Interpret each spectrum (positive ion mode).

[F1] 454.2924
strong (>30%): 313.273 [C19H37O3+]
medium (5-30%): 95.087 119.083 123.119 135.118 [C10H15+] 154.125 155.007 204.156 216.061 282.278 [C18H36NO+] 314.275 393.227 436.280 [C21H43NO6P+ (loss of H2O)] 451.294 452.233 452.345 454.291 [precursor]
weak (<5%): 173.132 [C13H17+]
Lipid: LPE 16:0 (C21H44NO7P, [M+H]+). The spectrum gives chain length, not branching or attachment site. Retention time: 254 s.

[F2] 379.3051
strong (>30%): 89.060 [C4H9O2+] 133.085 [C6H13O3+] 239.149 [C10H23O6+]
medium (5-30%): 85.100 [C6H13+] 99.116 [C7H15+] 134.089 141.165 151.092 177.112 [C8H17O4+] 195.123 [C8H19O5+] 227.201 240.153 379.308 [precursor]
weak (<5%): 97.102 107.071 [C4H11O3+] 135.097 189.167 341.210
Ion C20H43O6+, likely [M+H]+ of C20H42O6; structure open. Likely class: Organooxygen compounds. Confidence 0.97. Retention time: 245 s.
Candidates for C20H42O6 [M+H]+, with the chance of each: 2-[2-[2-[2-(2-decoxyethoxy)ethoxy]ethoxy]ethoxy]ethanol, CCCCCCCCCCOCCOCCOCCOCCOCCO: 0.43; CCCCCCCCC(C)OCCOCCOCCOCCOCCO: 0.17; CCCCCCC(C)CCOCCOCCOCCOCCOCCO: 0.04; none of these: 0.36

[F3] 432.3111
strong (>30%): 76.039 [C2H6NO2+] 432.312 [precursor]
medium (5-30%): 95.088 107.088 119.084 121.102 [C9H13+] 135.117 [C10H15+] 145.101 [C11H13+] 147.119 161.132 [C12H17+] 173.132 [C13H17+] 175.146 213.165 229.161 321.261 339.268 [C24H35O+ (loss of C2H7NO3)] 414.302 [C26H40NO3+ (loss of H2O)] 415.310 [C26H41NO3+•]
The ion is C26H42NO4+. Confidence 0.99. Retention time: 243 s.

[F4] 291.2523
strong (>30%): 89.059 151.096 [C6H15O4+]
medium (5-30%): 85.103 107.071 [C4H11O3+] 133.086
weak (<5%): 99.077 119.087 121.025 121.970 134.093 148.126 152.100 153.128 168.081 233.117 249.184
Ion C16H35O4+, likely [M+H]+ of C16H34O4; structure open. Confidence 0.96. Retention time: 251 s.
Candidates for C16H34O4 [M+H]+, with the chance of each: 2-[2-(2-decoxyethoxy)ethoxy]ethanol, CCCCCCCCCCOCCOCCOCCO: 0.30; 2-[2-[2-(8-methylnonoxy)ethoxy]ethoxy]ethanol, CC(C)CCCCCCCOCCOCCOCCO: 0.16; 2-[2-[2-(7-methylnonoxy)ethoxy]ethoxy]ethanol, CCC(C)CCCCCCOCCOCCOCCO: 0.06; 2-[2-[2-(3-methylnonoxy)ethoxy]ethoxy]ethanol, CCCCCCC(C)CCOCCOCCOCCO: 0.06; none of these: 0.42

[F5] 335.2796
strong (>30%): 89.060 133.086 195.122 [C8H19O5+]
medium (5-30%): 85.101 [C6H13+] 99.116 [C7H15+] 107.071 [C4H11O3+] 141.164 [C10H21+] 151.097 [C6H15O4+] 177.112 185.191 [C12H25O+] 335.282
weak (<5%): 83.085 [C6H11+] 90.061 134.091 196.127 227.201 229.220 291.248
The ion is C18H39O5+. Confidence 1.00. Retention time: 252 s.

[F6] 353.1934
strong (>30%): 195.122 [C8H19O5+] 353.193 [precursor]
medium (5-30%): 81.069 [C6H9+] 85.102 [C6H13+] 89.060 [C4H9O2+] 95.085 [C7H11+] 107.069 [C4H11O3+] 109.101 [C8H13+] 133.084 151.147 [C11H19+] 177.112 [C8H17O4+] 293.173 [C15H26NaO4+ (loss of C2H4O2)] 335.276 351.214
weak (<5%): 145.096 151.092 211.173 217.199
Ion C17H30NaO6+, likely [M+Na]+ of C17H30O6; structure open. Confidence 0.97. Retention time: 247 s.
Candidates for C17H30O6 [M+Na]+, with the chance of each: CCCCCCCCC(OC(C)=O)C(COC(C)=O)OC(C)=O (in silico): 0.05; 2,2-bis(acetyloxymethyl)nonyl acetate, CCCCCCCC(COC(C)=O)(COC(C)=O)COC(C)=O: 0.05; none of these: 0.90

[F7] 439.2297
strong (>30%): 439.230 [precursor]
medium (5-30%): 299.257 [C18H35O3+] 379.209 [C19H32NaO6+ (loss of C2H4O2)] 437.249
weak (<5%): 79.055 [C6H7+] 81.069 [C6H9+] 93.071 107.085 [C8H11+] 109.100 [C8H13+] 121.100 [C9H13+] 133.102 135.116 [C10H15+] 177.163 [C13H21+] 199.166 261.223 300.257 319.186 [C17H28NaO4+] 380.214
Ion C21H36NaO8+, likely [M+Na]+ of C21H36O8; structure open. Confidence 0.97. Retention time: 237 s.

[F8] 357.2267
strong (>30%): 95.085 [C7H11+] 107.085 [C8H11+] 121.101 [C9H13+] 177.163 [C13H21+]
medium (5-30%): 79.054 [C6H7+] 81.070 [C6H9+] 83.085 [C6H11+] 93.069 [C7H9+] 109.101 [C8H13+] 135.117 [C10H15+] 149.132 [C11H17+] 178.167 217.196 237.186 [C15H25O2+]
weak (<5%): 83.049 [C5H7O+] 125.095 238.188 355.248
Ion C19H33O6+, likely [M+H]+ of C19H32O6; structure open. Confidence 0.96. Retention time: 238 s.

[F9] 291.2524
strong (>30%): 89.059 133.086 151.096 [C6H15O4+]
medium (5-30%): 85.101 [C6H13+] 90.062 107.068 141.163 [C10H21+] 152.101 199.098 220.104
weak (<5%): 79.050 83.084 [C6H11+] 99.116 [C7H15+] 108.073 137.123 148.092 155.101 177.128
Ion C16H35O4+, likely [M+H]+ of C16H34O4; structure open. Confidence 0.96. Retention time: 250 s.
Candidates for C16H34O4 [M+H]+, with the chance of each: 2-[2-(2-decoxyethoxy)ethoxy]ethanol, CCCCCCCCCCOCCOCCOCCO: 0.30; 2-[2-[2-(8-methylnonoxy)ethoxy]ethoxy]ethanol, CC(C)CCCCCCCOCCOCCOCCO: 0.16; 2-[2-[2-(7-methylnonoxy)ethoxy]ethoxy]ethanol, CCC(C)CCCCCCOCCOCCOCCO: 0.06; 2-[2-[2-(3-methylnonoxy)ethoxy]ethoxy]ethanol, CCCCCCC(C)CCOCCOCCOCCO: 0.06; none of these: 0.42

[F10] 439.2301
strong (>30%): 439.229 [precursor]
medium (5-30%): 121.102 [C9H13+] 299.257 [C18H35O3+] 379.208 [C19H32NaO6+ (loss of C2H4O2)] 437.251
weak (<5%): 81.069 [C6H9+] 91.055 95.086 [C7H11+] 107.085 [C8H11+] 147.116 [C11H15+] 177.165 199.169 [C12H23O2+] 203.181 243.209 263.204 268.259 319.194 380.211
Ion C21H36NaO8+, likely [M+Na]+ of C21H36O8; structure open. Confidence 0.96. Retention time: 238 s.

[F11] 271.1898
strong (>30%): 81.071 95.085 [C7H11+] 109.101 [C8H13+] 151.148 [C11H19+]
medium (5-30%): 91.052 93.070 [C7H9+] 96.091 152.156 169.159 [C11H21O+]
weak (<5%): 83.088 99.078 111.118 128.061 135.117 200.151 211.176 222.127 253.206
Ion C15H27O4+, likely [M+H]+ of C15H26O4; structure open. Confidence 0.92. Retention time: 246 s.
Candidates for C15H26O4 [M+H]+, with the chance of each: [(Z)-2-acetyloxyundec-5-enyl] acetate, CCCCCC=CCCC(COC(C)=O)OC(C)=O: 0.08; CC(=O)OCCC1C(C)(C)CCCC1(C)OC(C)=O: 0.04; CCCCCC=CCC(CCOC(C)=O)OC(C)=O (in silico): 0.03; none of these: 0.85

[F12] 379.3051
strong (>30%): 89.059 [C4H9O2+] 133.086 [C6H13O3+] 177.112 [C8H17O4+] 239.147 [C10H23O6+]
medium (5-30%): 85.101 [C6H13+] 87.044 [C4H7O2+] 90.064 99.114 134.087 141.162 151.095 178.120 195.125
weak (<5%): 105.071 [C8H9+] 121.105 227.204 240.147 255.174
Ion C20H43O6+, likely [M+H]+ of C20H42O6; structure open. Confidence 0.97. Retention time: 244 s.
Candidates for C20H42O6 [M+H]+, with the chance of each: 2-[2-[2-[2-(2-decoxyethoxy)ethoxy]ethoxy]ethoxy]ethanol, CCCCCCCCCCOCCOCCOCCOCCOCCO: 0.43; CCCCCCCCC(C)OCCOCCOCCOCCOCCO: 0.17; CCCCCCC(C)CCOCCOCCOCCOCCOCCO: 0.04; none of these: 0.36

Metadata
Species: Homo sapiens
Instrument: maXis
Study design: Human fecal swab extracts from a citizen-science cohort were profiled by untargeted LC-MS/MS to explore the stool metabolome. Samples were chosen to contrast antibiotic use history and the number of different plants eaten per week. Swab and solvent blanks were run alongside the samples.
This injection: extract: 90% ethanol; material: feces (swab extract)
Dataset: AMG 500 09202016
Keywords: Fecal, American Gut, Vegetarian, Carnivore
